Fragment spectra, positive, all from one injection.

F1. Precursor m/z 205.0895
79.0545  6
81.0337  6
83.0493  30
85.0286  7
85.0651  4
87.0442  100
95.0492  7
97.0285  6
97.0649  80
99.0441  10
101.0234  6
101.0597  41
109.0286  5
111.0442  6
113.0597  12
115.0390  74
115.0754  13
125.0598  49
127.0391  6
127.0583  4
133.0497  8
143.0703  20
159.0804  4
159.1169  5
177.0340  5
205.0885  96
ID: The ion is best explained as C9H17O3S+. Eluted at 0.9 min.
Peak assignments: m/z 205.0885 C9H17O3S+ precursor | m/z 143.0703 C7H11O3+ (C2H6S lost) | m/z 127.0583 C7H11S+ (C2H6O3 lost) | m/z 127.0391 C6H7O3+ (C3H10S lost) | m/z 125.0598 C7H9O2+ (C2H8OS lost) | m/z 115.0754 C6H11O2+ (C3H6OS lost) | m/z 115.0390 C5H7O3+ (C4H10S lost) | m/z 113.0597 C6H9O2+ (C3H8OS lost) | m/z 111.0442 C6H7O2+ (C3H10OS lost) | m/z 109.0286 C6H5O2+ (C3H12OS lost) | m/z 101.0597 C5H9O2+ | m/z 101.0234 C4H5O3+ | m/z 99.0441 C5H7O2+ | m/z 97.0649 C6H9O+ | m/z 97.0285 C5H5O2+ | m/z 95.0492 C6H7O+ | m/z 87.0442 C4H7O2+ | m/z 85.0651 C5H9O+ | m/z 85.0286 C4H5O2+ | m/z 83.0493 C5H7O+ | m/z 81.0337 C5H5O+ | m/z 79.0545 C6H7+

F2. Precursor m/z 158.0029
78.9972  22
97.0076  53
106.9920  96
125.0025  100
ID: Not annotated. Eluted at 1.0 min.

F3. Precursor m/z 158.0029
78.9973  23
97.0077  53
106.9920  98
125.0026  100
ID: No confident match or formula. Eluted at 1.3 min.

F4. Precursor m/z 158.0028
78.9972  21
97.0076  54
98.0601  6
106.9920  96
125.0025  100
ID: Unknown. Eluted at 1.5 min.

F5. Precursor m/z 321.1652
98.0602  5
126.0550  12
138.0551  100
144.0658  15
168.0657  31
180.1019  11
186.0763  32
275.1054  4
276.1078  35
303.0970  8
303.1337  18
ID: The ion is C13H25N2O7+. Likely class: Organooxygen compounds. Eluted at 1.6 min.
Peak assignments: m/z 276.1078 C11H18NO7+ (C2H7N lost) | m/z 186.0763 C8H12NO4+ | m/z 180.1019 C10H14NO2+ | m/z 168.0657 C8H10NO3+ | m/z 144.0658 C6H10NO3+ | m/z 138.0551 C7H8NO2+ | m/z 126.0550 C6H8NO2+ | m/z 98.0602 C5H8NO+

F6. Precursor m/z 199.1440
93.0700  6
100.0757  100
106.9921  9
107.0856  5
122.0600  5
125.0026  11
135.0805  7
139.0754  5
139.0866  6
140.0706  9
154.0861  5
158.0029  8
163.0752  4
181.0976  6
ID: The ion is C10H19N2O2+. Eluted at 1.7 min.
Peak assignments: m/z 154.0861 C8H12NO2+ (C2H7N lost) | m/z 140.0706 C7H10NO2+ (C3H9N lost) | m/z 139.0866 C7H11N2O+ (C3H8O lost) | m/z 139.0754 C8H11O2+ (C2H8N2 lost) | m/z 135.0805 C9H11O+ (CH8N2O lost) | m/z 122.0600 C7H8NO+ (C3H11NO lost) | m/z 107.0856 C8H11+ (C2H8N2O2 lost) | m/z 100.0757 C5H10NO+ (C5H9NO lost) | m/z 93.0700 C7H9+

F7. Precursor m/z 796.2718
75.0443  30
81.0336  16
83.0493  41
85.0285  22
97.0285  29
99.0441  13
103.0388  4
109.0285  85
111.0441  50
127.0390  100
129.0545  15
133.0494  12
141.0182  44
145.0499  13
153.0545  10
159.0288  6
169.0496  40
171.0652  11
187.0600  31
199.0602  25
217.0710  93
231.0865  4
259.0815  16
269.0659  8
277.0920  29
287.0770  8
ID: The ion is C29H50NO24+. Eluted at 2.0 min.
Peak assignments: m/z 287.0770 C12H15O8+ | m/z 277.0920 C11H17O8+ | m/z 269.0659 C12H13O7+ | m/z 259.0815 C11H15O7+ | m/z 231.0865 C10H15O6+ | m/z 217.0710 C9H13O6+ | m/z 199.0602 C9H11O5+ | m/z 187.0600 C8H11O5+ | m/z 171.0652 C8H11O4+ | m/z 169.0496 C8H9O4+ | m/z 159.0288 C6H7O5+ | m/z 153.0545 C8H9O3+ | m/z 145.0499 C6H9O4+ | m/z 141.0182 C6H5O4+ | m/z 133.0494 C5H9O4+ | m/z 129.0545 C6H9O3+ | m/z 127.0390 C6H7O3+ | m/z 111.0441 C6H7O2+ | m/z 109.0285 C6H5O2+ | m/z 103.0388 C4H7O3+ | m/z 99.0441 C5H7O2+ | m/z 97.0285 C5H5O2+ | m/z 85.0285 C4H5O2+ | m/z 83.0493 C5H7O+ | m/z 81.0336 C5H5O+ | m/z 75.0443 C3H7O2+

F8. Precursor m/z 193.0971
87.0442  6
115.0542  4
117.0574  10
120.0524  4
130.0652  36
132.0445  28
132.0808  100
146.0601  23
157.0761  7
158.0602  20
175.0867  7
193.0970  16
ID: C10H13N2O2+; most likely C10H12N2O2 as [M+H]+. No structure assigned. Eluted at 2.1 min.
Peak assignments: m/z 193.0970 C10H13N2O2+ precursor | m/z 175.0867 C10H11N2O+ (H2O lost) | m/z 158.0602 C10H8NO+ (H2O + NH3 lost) | m/z 157.0761 C10H9N2+ (2 H2O lost) | m/z 146.0601 C9H8NO+ (CH5NO lost) | m/z 132.0808 C9H10N+ (CH3NO2 lost) | m/z 132.0445 C8H6NO+ (C2H7NO lost) | m/z 130.0652 C9H8N+ (CH5NO2 lost) | m/z 115.0542 C9H7+ (CH6N2O2 lost) | m/z 87.0442 C4H7O2+

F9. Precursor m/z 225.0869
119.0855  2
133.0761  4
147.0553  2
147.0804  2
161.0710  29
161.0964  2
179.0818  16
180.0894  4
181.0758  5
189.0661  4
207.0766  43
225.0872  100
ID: C10H13N2O4+; most likely C10H12N2O4 as [M+H]+. No structure assigned. Eluted at 3.1 min.
Peak assignments: m/z 225.0872 C10H13N2O4+ precursor | m/z 207.0766 C10H11N2O3+ (H2O lost) | m/z 189.0661 C10H9N2O2+ (2 H2O lost) | m/z 180.0894 C9H12N2O2+• | m/z 179.0818 C9H11N2O2+ (CH2O2 lost) | m/z 161.0710 C9H9N2O+ (CH2O2 + H2O lost) | m/z 147.0553 C8H7N2O+ (C2H6O3 lost) | m/z 133.0761 C8H9N2+ (C2H4O4 lost) | m/z 119.0855 C9H11+

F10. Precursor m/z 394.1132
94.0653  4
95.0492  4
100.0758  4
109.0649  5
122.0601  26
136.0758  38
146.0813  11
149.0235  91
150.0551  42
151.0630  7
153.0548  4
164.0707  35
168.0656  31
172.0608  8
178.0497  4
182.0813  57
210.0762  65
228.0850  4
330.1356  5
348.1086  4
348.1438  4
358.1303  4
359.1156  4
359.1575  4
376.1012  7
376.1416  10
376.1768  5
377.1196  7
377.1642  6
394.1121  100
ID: C18H20NO9+; most likely C18H19NO9 as [M+H]+. No structure assigned. Eluted at 3.8 min.
Peak assignments: m/z 394.1121 C18H20NO9+ precursor | m/z 348.1086 C17H18NO7+ (CH2O2 lost) | m/z 210.0762 C10H12NO4+ | m/z 182.0813 C9H12NO3+ | m/z 178.0497 C9H8NO3+ | m/z 172.0608 C7H10NO4+ | m/z 168.0656 C8H10NO3+ | m/z 164.0707 C9H10NO2+ | m/z 153.0548 C8H9O3+ | m/z 150.0551 C8H8NO2+ | m/z 149.0235 C8H5O3+ | m/z 146.0813 C6H12NO3+ | m/z 136.0758 C8H10NO+ | m/z 122.0601 C7H8NO+ | m/z 109.0649 C7H9O+ | m/z 100.0758 C5H10NO+ | m/z 95.0492 C6H7O+ | m/z 94.0653 C6H8N+

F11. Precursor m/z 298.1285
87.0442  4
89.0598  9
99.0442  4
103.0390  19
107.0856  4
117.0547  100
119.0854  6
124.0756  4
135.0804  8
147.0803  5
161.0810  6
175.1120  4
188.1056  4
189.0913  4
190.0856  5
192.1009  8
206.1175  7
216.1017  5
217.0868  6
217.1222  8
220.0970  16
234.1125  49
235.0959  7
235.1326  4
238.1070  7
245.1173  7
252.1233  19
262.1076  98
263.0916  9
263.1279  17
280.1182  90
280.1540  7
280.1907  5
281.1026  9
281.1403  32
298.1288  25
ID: The ion is C14H20NO6+. Eluted at 4.0 min.
Peak assignments: m/z 298.1288 C14H20NO6+ precursor | m/z 281.1026 C14H17O6+ (NH3 lost) | m/z 280.1182 C14H18NO5+ (H2O lost) | m/z 263.0916 C14H15O5+ (H2O + NH3 lost) | m/z 262.1076 C14H16NO4+ (2 H2O lost) | m/z 252.1233 C13H18NO4+ (CH2O2 lost) | m/z 238.1070 C12H16NO4+ (C2H4O2 lost) | m/z 235.0959 C13H15O4+ (CH5NO2 lost) | m/z 234.1125 C13H16NO3+ (CH2O2 + H2O lost) | m/z 220.0970 C12H14NO3+ (C2H6O3 lost) | m/z 217.0868 C13H13O3+ (CH7NO3 lost) | m/z 216.1017 C13H14NO2+ (CH6O4 lost) | m/z 206.1175 C12H16NO2+ (C2H4O4 lost) | m/z 190.0856 C11H12NO2+ | m/z 189.0913 C12H13O2+ | m/z 175.1120 C12H15O+ | m/z 161.0810 C7H13O4+ | m/z 147.0803 C10H11O+ | m/z 135.0804 C9H11O+ | m/z 124.0756 C7H10NO+ | m/z 119.0854 C9H11+ | m/z 117.0547 C5H9O3+ | m/z 107.0856 C8H11+ | m/z 103.0390 C4H7O3+ | m/z 99.0442 C5H7O2+ | m/z 89.0598 C4H9O2+ | m/z 87.0442 C4H7O2+

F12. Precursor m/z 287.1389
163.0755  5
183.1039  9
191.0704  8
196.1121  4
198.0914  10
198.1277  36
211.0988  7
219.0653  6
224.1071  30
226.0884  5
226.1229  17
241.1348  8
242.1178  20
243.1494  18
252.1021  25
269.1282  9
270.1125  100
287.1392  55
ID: C16H19N2O3+; most likely C16H18N2O3 as [M+H]+. No structure assigned. Eluted at 4.2 min.
Peak assignments: m/z 287.1392 C16H19N2O3+ precursor | m/z 270.1125 C16H16NO3+ (NH3 lost) | m/z 269.1282 C16H17N2O2+ (H2O lost) | m/z 252.1021 C16H14NO2+ (H2O + NH3 lost) | m/z 243.1494 C15H19N2O+ (CO2 lost) | m/z 242.1178 C15H16NO2+ (CH3NO lost) | m/z 226.1229 C15H16NO+ (CH3NO2 lost) | m/z 224.1071 C15H14NO+ (CH5NO2 lost) | m/z 198.1277 C14H16N+ (C2H3NO3 lost) | m/z 198.0914 C13H12NO+ (C3H7NO2 lost) | m/z 196.1121 C14H14N+ (C2H5NO3 lost) | m/z 191.0704 C11H11O3+ (C5H8N2 lost) | m/z 163.0755 C10H11O2+

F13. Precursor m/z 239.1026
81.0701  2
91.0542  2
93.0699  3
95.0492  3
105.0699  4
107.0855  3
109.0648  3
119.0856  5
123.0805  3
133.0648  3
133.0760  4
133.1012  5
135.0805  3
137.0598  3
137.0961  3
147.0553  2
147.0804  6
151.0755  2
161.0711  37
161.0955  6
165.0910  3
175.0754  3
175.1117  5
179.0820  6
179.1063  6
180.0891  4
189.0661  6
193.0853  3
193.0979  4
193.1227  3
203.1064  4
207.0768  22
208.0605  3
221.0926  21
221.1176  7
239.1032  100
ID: C11H15N2O4+; most likely C11H14N2O4 as [M+H]+. No structure assigned. Eluted at 4.3 min.
Peak assignments: m/z 239.1032 C11H15N2O4+ precursor | m/z 221.0926 C11H13N2O3+ (H2O lost) | m/z 208.0605 C10H10NO4+ (CH5N lost) | m/z 207.0768 C10H11N2O3+ (CH4O lost) | m/z 193.0979 C10H13N2O2+ (CH2O2 lost) | m/z 189.0661 C10H9N2O2+ (CH6O2 lost) | m/z 180.0891 C9H12N2O2+• | m/z 179.0820 C9H11N2O2+ (C2H4O2 lost) | m/z 165.0910 C10H13O2+ (CH2N2O2 lost) | m/z 161.0711 C9H9N2O+ (C2H6O3 lost) | m/z 151.0755 C9H11O2+ (C2H4N2O2 lost) | m/z 147.0804 C10H11O+ (CH4N2O3 lost) | m/z 147.0553 C8H7N2O+ (C3H8O3 lost) | m/z 137.0961 C9H13O+ | m/z 137.0598 C8H9O2+ | m/z 135.0805 C9H11O+ | m/z 133.1012 C10H13+ | m/z 133.0760 C8H9N2+ | m/z 133.0648 C9H9O+ | m/z 123.0805 C8H11O+ | m/z 119.0856 C9H11+ | m/z 109.0648 C7H9O+ | m/z 107.0855 C8H11+ | m/z 105.0699 C8H9+ | m/z 95.0492 C6H7O+ | m/z 93.0699 C7H9+ | m/z 91.0542 C7H7+ | m/z 81.0701 C6H9+
Chance of each structure for C11H14N2O4 [M+H]+: 3-[5-(3-methoxy-3-oxopropyl)pyrazin-2-yl]propanoic acid, COC(=O)CCc1cnc(CCC(=O)O)cn1 (0.17) | none of these (0.83)

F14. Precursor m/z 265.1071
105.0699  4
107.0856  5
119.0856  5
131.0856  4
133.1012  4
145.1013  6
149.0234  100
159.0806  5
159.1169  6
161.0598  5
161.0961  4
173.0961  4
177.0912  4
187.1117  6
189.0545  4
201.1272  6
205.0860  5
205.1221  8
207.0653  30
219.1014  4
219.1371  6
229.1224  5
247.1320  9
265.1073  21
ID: The ion is C14H17O5+. Eluted at 5.4 min.
Peak assignments: m/z 265.1073 C14H17O5+ precursor | m/z 219.1014 C13H15O3+ (CH2O2 lost) | m/z 207.0653 C11H11O4+ (C3H6O lost) | m/z 205.0860 C12H13O3+ (C2H4O2 lost) | m/z 189.0545 C11H9O3+ (C3H8O2 lost) | m/z 187.1117 C13H15O+ (CH2O4 lost) | m/z 177.0912 C11H13O2+ (C3H4O3 lost) | m/z 173.0961 C12H13O+ (C2H4O4 lost) | m/z 161.0961 C11H13O+ | m/z 161.0598 C10H9O2+ | m/z 159.1169 C12H15+ | m/z 159.0806 C11H11O+ | m/z 149.0234 C8H5O3+ | m/z 145.1013 C11H13+ | m/z 133.1012 C10H13+ | m/z 131.0856 C10H11+ | m/z 119.0856 C9H11+ | m/z 107.0856 C8H11+ | m/z 105.0699 C8H9+

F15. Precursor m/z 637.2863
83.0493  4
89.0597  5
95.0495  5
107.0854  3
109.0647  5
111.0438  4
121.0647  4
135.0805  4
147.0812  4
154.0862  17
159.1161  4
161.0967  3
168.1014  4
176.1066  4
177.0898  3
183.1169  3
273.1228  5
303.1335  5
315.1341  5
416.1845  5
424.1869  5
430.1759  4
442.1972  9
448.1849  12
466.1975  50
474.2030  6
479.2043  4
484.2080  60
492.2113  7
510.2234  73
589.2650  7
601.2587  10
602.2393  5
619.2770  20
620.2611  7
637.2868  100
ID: C33H41N4O9+; most likely C33H40N4O9 as [M+H]+. No structure assigned. Likely class: Tetrapyrroles and derivatives. Eluted at 5.8 min.
Peak assignments: m/z 637.2868 C33H41N4O9+ precursor | m/z 620.2611 C33H38N3O9+ (NH3 lost) | m/z 619.2770 C33H39N4O8+ (H2O lost) | m/z 589.2650 C32H37N4O7+ (CH4O2 lost) | m/z 510.2234 C27H32N3O7+ | m/z 484.2080 C25H30N3O7+ | m/z 474.2030 C27H28N3O5+ | m/z 466.1975 C25H28N3O6+ | m/z 448.1849 C22H28N2O8+• | m/z 442.1972 C23H28N3O6+ | m/z 430.1759 C25H24N3O4+ | m/z 424.1869 C23H26N3O5+ | m/z 315.1341 C17H19N2O4+ | m/z 303.1335 C16H19N2O4+ | m/z 273.1228 C15H17N2O3+ | m/z 183.1169 C14H15+ | m/z 176.1066 C11H14NO+ | m/z 168.1014 C9H14NO2+ | m/z 161.0967 C11H13O+ | m/z 159.1161 C12H15+ | m/z 154.0862 C8H12NO2+ | m/z 147.0812 C10H11O+ | m/z 135.0805 C9H11O+ | m/z 121.0647 C8H9O+ | m/z 111.0438 C6H7O2+ | m/z 109.0647 C7H9O+ | m/z 107.0854 C8H11+ | m/z 95.0495 C6H7O+ | m/z 83.0493 C5H7O+

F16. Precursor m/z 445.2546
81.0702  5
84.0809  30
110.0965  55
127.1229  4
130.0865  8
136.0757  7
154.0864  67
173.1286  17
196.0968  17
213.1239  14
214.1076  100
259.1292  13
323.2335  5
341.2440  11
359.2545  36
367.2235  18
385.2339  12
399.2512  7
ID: C21H37N2O8+; most likely C21H36N2O8 as [M+H]+. No structure assigned. Eluted at 6.9 min.
Peak assignments: m/z 385.2339 C19H33N2O6+ (C2H4O2 lost) | m/z 367.2235 C19H31N2O5+ (C2H6O3 lost) | m/z 359.2545 C18H35N2O5+ (C3H2O3 lost) | m/z 341.2440 C18H33N2O4+ | m/z 323.2335 C18H31N2O3+ | m/z 259.1292 C11H19N2O5+ | m/z 214.1076 C10H16NO4+ | m/z 213.1239 C10H17N2O3+ | m/z 196.0968 C10H14NO3+ | m/z 173.1286 C8H17N2O2+ | m/z 154.0864 C8H12NO2+ | m/z 136.0757 C8H10NO+ | m/z 130.0865 C6H12NO2+ | m/z 127.1229 C7H15N2+ | m/z 110.0965 C7H12N+ | m/z 84.0809 C5H10N+ | m/z 81.0702 C6H9+

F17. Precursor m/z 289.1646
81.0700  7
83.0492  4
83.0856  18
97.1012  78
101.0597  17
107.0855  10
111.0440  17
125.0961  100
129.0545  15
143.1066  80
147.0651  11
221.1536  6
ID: The ion is C14H25O6+. Eluted at 7.2 min.
Peak assignments: m/z 147.0651 C6H11O4+ | m/z 143.1066 C8H15O2+ | m/z 129.0545 C6H9O3+ | m/z 125.0961 C8H13O+ | m/z 111.0440 C6H7O2+ | m/z 107.0855 C8H11+ | m/z 101.0597 C5H9O2+ | m/z 97.1012 C7H13+ | m/z 83.0856 C6H11+ | m/z 83.0492 C5H7O+ | m/z 81.0700 C6H9+

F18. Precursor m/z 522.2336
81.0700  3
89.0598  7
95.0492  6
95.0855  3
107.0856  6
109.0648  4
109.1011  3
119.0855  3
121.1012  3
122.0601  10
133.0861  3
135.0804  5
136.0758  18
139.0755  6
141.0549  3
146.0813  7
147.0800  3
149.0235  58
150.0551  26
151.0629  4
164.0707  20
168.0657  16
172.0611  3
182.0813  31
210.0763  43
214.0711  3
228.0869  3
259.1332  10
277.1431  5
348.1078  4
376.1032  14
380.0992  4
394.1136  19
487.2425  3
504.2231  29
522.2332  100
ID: Best ion formula, uncertain: C26H36NO10+. Eluted at 7.2 min.
Peak assignments: m/z 522.2332 C26H36NO10+ precursor | m/z 504.2231 C26H34NO9+ (H2O lost) | m/z 394.1136 C18H20NO9+ | m/z 376.1032 C18H18NO8+ | m/z 348.1078 C17H18NO7+ | m/z 277.1431 C16H21O4+ | m/z 259.1332 C16H19O3+ | m/z 228.0869 C10H14NO5+ | m/z 214.0711 C9H12NO5+ | m/z 210.0763 C10H12NO4+ | m/z 182.0813 C9H12NO3+ | m/z 172.0611 C7H10NO4+ | m/z 168.0657 C8H10NO3+ | m/z 164.0707 C9H10NO2+ | m/z 150.0551 C8H8NO2+ | m/z 149.0235 C8H5O3+ | m/z 147.0800 C10H11O+ | m/z 146.0813 C6H12NO3+ | m/z 141.0549 C7H9O3+ | m/z 139.0755 C8H11O2+ | m/z 136.0758 C8H10NO+ | m/z 135.0804 C9H11O+ | m/z 133.0861 C6H13O3+ | m/z 122.0601 C7H8NO+ | m/z 121.1012 C9H13+ | m/z 119.0855 C9H11+ | m/z 109.1011 C8H13+ | m/z 109.0648 C7H9O+ | m/z 107.0856 C8H11+ | m/z 95.0855 C7H11+ | m/z 95.0492 C6H7O+ | m/z 89.0598 C4H9O2+ | m/z 81.0700 C6H9+

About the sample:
Source given for the study: environmental samples
Acquired on: Q Exactive
Study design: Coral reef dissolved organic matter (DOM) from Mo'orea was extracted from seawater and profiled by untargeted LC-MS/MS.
Setting: coral reef, Mo'orea
Material: seawater DOM (PPL extract)
Method: Q Exactive LC-MS/MS, PPL extract
Study: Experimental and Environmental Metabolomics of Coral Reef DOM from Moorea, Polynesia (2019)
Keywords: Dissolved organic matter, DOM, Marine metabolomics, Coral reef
